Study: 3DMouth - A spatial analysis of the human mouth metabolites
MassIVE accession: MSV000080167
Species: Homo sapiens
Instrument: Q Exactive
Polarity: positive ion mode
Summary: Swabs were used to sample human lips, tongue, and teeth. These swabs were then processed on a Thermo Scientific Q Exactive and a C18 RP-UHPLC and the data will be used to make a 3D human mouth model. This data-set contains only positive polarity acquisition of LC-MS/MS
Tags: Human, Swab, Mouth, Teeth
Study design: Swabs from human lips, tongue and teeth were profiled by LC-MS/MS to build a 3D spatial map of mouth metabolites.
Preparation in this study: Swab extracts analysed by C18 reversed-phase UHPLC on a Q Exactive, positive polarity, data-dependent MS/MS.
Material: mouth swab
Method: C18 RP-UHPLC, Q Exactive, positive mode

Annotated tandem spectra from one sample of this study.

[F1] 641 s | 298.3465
85.1018 : 6; 102.1281 : 20 (C6H16N+); 184.2057 : 6; 186.2215 : 211 (C12H28N+); 187.2250 : 31; 214.2531 : 7; 298.3465 : 999 (C20H44N+ precursor)
Assignment: The ion is C20H44N+.

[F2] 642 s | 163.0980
80.0374 : 43; 80.0501 : 26; 81.0453 : 400 (C4H5N2+); 82.0531 : 315; 83.0609 : 113 (C4H7N2+); 93.0452 : 21; 95.0608 : 167 (C5H7N2+); 96.0560 : 28; 96.0690 : 21; 97.0765 : 123 (C5H9N2+); 98.0718 : 67 (C4H8N3+); 105.0452 : 23; 107.0607 : 72 (C6H7N2+); 108.0562 : 32; 109.0763 : 48 (C6H9N2+); 110.0716 : 52 (C5H8N3+); 111.0797 : 26; 111.0918 : 22; 113.9640 : 32; 120.0559 : 56 (C6H6N3+); 121.0637 : 80; 121.0764 : 112 (C7H9N2+); 122.0715 : 880 (C6H8N3+); 123.0668 : 60 (C5H7N4+); 123.0793 : 306 (C6H9N3+•); 123.0920 : 56 (C7H11N2+); 124.0870 : 93 (C6H10N3+); 125.0949 : 29; 136.0869 : 360 (C7H10N3+); 137.0913 : 23; 138.1024 : 32; 140.0818 : 126; 146.0712 : 58 (C8H8N3+); 147.0665 : 25; 148.0867 : 77; 163.0977 : 999 (C8H11N4+ precursor)
Assignment: The ion is C8H11N4+.

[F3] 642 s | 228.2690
106.0404 : 9; 110.0716 : 14; 116.1436 : 248 (C7H18N+); 117.1470 : 19; 144.1745 : 8; 146.0711 : 7; 147.0665 : 31; 147.0787 : 6; 148.0867 : 5; 149.0818 : 5; 161.0818 : 7; 187.0977 : 24; 188.0925 : 13; 188.1057 : 33; 202.1083 : 6; 228.2684 : 999 (C15H34N+ precursor)
Assignment: The ion is C15H34N+. Likely class: Organonitrogen compounds.

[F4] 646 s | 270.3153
85.1017 : 8 (C6H13+); 102.1280 : 15 (C6H16N+); 184.2056 : 7 (C12H26N+); 186.2215 : 102 (C12H28N+); 187.2250 : 18; 270.3152 : 999 (C18H40N+ precursor)
Assignment: The ion is C18H40N+.

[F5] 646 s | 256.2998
144.1746 : 148 (C9H22N+); 145.1781 : 15; 186.2212 : 9 (C12H28N+); 256.2996 : 999 (C17H38N+ precursor)
Assignment: The ion is C17H38N+. Likely class: Organonitrogen compounds.

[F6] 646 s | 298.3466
85.1017 : 5; 102.1280 : 19 (C6H16N+); 184.2056 : 5; 186.2216 : 215 (C12H28N+); 187.2249 : 34; 214.2528 : 7; 298.3465 : 999 (C20H44N+ precursor)
Assignment: The ion is C20H44N+. Likely class: Organonitrogen compounds.

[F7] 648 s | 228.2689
90.9771 : 18; 91.9805 : 6; 116.1436 : 231 (C7H18N+); 117.1470 : 20; 144.1745 : 6; 228.2684 : 999 (C15H34N+ precursor)
Assignment: The ion is C15H34N+. Likely class: Organonitrogen compounds.

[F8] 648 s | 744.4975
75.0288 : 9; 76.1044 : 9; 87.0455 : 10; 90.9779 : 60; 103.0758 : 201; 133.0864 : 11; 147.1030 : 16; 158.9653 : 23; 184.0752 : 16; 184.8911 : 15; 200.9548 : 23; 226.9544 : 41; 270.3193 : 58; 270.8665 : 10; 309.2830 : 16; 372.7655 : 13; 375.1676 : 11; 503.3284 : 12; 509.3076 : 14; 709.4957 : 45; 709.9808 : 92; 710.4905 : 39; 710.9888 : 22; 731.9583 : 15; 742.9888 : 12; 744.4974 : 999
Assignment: Unassigned.

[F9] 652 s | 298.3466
102.1281 : 22 (C6H16N+); 123.0918 : 7; 184.2060 : 6; 186.2216 : 210 (C12H28N+); 187.2248 : 31; 214.2528 : 7; 233.8994 : 12; 235.8950 : 6; 298.3466 : 999 (C20H44N+ precursor)
Assignment: The ion is C20H44N+.

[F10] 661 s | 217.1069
83.0498 : 165 (C5H7O+); 83.0858 : 35; 84.9603 : 60; 85.0653 : 33; 87.0447 : 39; 89.0237 : 30; 89.0603 : 76 (C4H9O2+); 101.0602 : 137 (C5H9O2+); 111.0444 : 559 (C6H7O2+); 112.0478 : 45; 113.9640 : 75; 114.0917 : 23; 127.0756 : 61 (C7H11O2+); 129.0547 : 238 (C6H9O3+); 130.0581 : 21; 131.9746 : 46; 155.0703 : 999; 155.9749 : 90; 156.0737 : 111; 172.1334 : 79; 173.0809 : 734; 174.0845 : 74; 199.0967 : 72 (C10H15O4+); 208.8830 : 25; 217.1068 : 758 (C10H17O5+ precursor)
Assignment: The ion is C10H17O5+.

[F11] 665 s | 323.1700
83.0500 : 32; 84.9611 : 60; 89.0608 : 26; 101.0611 : 47 (C5H9O2+); 111.0443 : 288 (C6H7O2+); 113.9650 : 48; 129.0547 : 104 (C6H9O3+); 155.0702 : 459; 156.0755 : 25; 159.9707 : 26; 173.0809 : 560; 174.0865 : 56; 199.0997 : 90; 208.8860 : 27; 217.1070 : 999 (C10H17O5+); 218.1110 : 146; 231.9021 : 24; 236.8809 : 21; 241.8847 : 20; 259.8977 : 21; 261.1369 : 65
Assignment: The ion is C14H27O8+.

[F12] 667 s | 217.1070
83.0497 : 172 (C5H7O+); 83.0868 : 34; 85.0661 : 37; 87.0454 : 30; 89.0247 : 31; 89.0602 : 70 (C4H9O2+); 101.0601 : 125 (C5H9O2+); 111.0444 : 565 (C6H7O2+); 112.0477 : 46; 113.0613 : 27; 113.9641 : 67; 114.0929 : 37; 127.0754 : 53 (C7H11O2+); 129.0547 : 221 (C6H9O3+); 131.9758 : 39; 155.0702 : 999; 155.9746 : 151; 156.0737 : 100; 156.9767 : 23; 172.1333 : 48; 173.0808 : 738; 174.0869 : 63; 199.0964 : 87 (C10H15O4+); 203.8846 : 27; 208.8861 : 31; 217.1067 : 745 (C10H17O5+ precursor)
Assignment: The ion is C10H17O5+.

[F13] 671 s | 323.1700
83.0505 : 52; 84.9609 : 21; 89.0612 : 55; 101.0608 : 29; 111.0444 : 272 (C6H7O2+); 113.9646 : 43; 129.0564 : 106; 155.0703 : 457; 156.0755 : 30; 159.9700 : 22; 173.0809 : 589; 174.0861 : 27; 199.0998 : 76; 217.1071 : 999 (C10H17O5+); 218.1106 : 115; 226.8972 : 25; 231.9024 : 22; 261.1378 : 72
Assignment: The ion is C14H27O8+.

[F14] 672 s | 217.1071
83.0497 : 147 (C5H7O+); 83.0858 : 25; 85.0653 : 40 (C5H9O+); 87.0446 : 30; 89.0237 : 25; 89.0602 : 86 (C4H9O2+); 101.0602 : 151 (C5H9O2+); 111.0444 : 521 (C6H7O2+); 112.0479 : 29; 113.9639 : 33; 127.0754 : 62 (C7H11O2+); 129.0547 : 232 (C6H9O3+); 141.9593 : 21; 155.0703 : 999; 155.9747 : 115; 156.0738 : 109; 172.1330 : 21; 173.0809 : 780; 174.0840 : 79; 176.9719 : 25; 194.9426 : 20; 199.0965 : 80 (C10H15O4+); 208.8833 : 35; 217.1068 : 751 (C10H17O5+ precursor)
Assignment: The ion is C10H17O5+.

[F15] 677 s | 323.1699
101.0611 : 53; 111.0444 : 233 (C6H7O2+); 129.0563 : 84; 155.0702 : 396; 156.0754 : 30; 173.0808 : 504; 174.0856 : 24; 199.0969 : 88; 217.1070 : 999 (C10H17O5+); 218.1102 : 139; 261.1375 : 57
Assignment: The ion is C14H27O8+.

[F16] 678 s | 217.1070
83.0497 : 148 (C5H7O+); 83.0860 : 27; 85.0654 : 44 (C5H9O+); 87.0446 : 38; 89.0237 : 32; 89.0602 : 99 (C4H9O2+); 101.0601 : 116 (C5H9O2+); 111.0443 : 504 (C6H7O2+); 111.0808 : 20; 112.0478 : 37; 113.9639 : 27; 127.0755 : 62 (C7H11O2+); 129.0548 : 230 (C6H9O3+); 155.0702 : 999; 155.9746 : 71; 156.0736 : 115; 173.0808 : 800; 174.0840 : 72; 194.9434 : 72; 199.0967 : 89 (C10H15O4+); 208.8826 : 33; 217.1067 : 758 (C10H17O5+ precursor)
Assignment: The ion is C10H17O5+.

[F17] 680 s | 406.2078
75.0753 : 28; 85.0255 : 32; 111.0453 : 89 (C6H7O2+); 119.9276 : 39; 129.0923 : 61 (C7H13O2+); 143.1182 : 36; 155.0705 : 945; 156.0753 : 60; 173.0807 : 337; 217.1098 : 223 (C13H15NO2+•); 226.8982 : 51; 261.1356 : 56 (C12H21O6+); 306.8161 : 60; 312.8254 : 47; 334.8096 : 76; 336.8088 : 45; 389.1326 : 65; 389.1801 : 999 (C18H29O9+); 390.1906 : 201 (C18H30O9+•)
Assignment: The ion is C18H32NO9+.

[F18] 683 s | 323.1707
83.0505 : 31; 89.0608 : 28; 101.0610 : 23; 111.0443 : 320 (C6H7O2+); 129.0562 : 72; 155.0702 : 550; 156.0756 : 84; 173.0808 : 634; 174.0861 : 34; 199.0988 : 64; 217.1070 : 999 (C10H17O5+); 218.1104 : 157; 261.1379 : 65
Assignment: The ion is C14H27O8+. Likely class: Fatty Acyls.
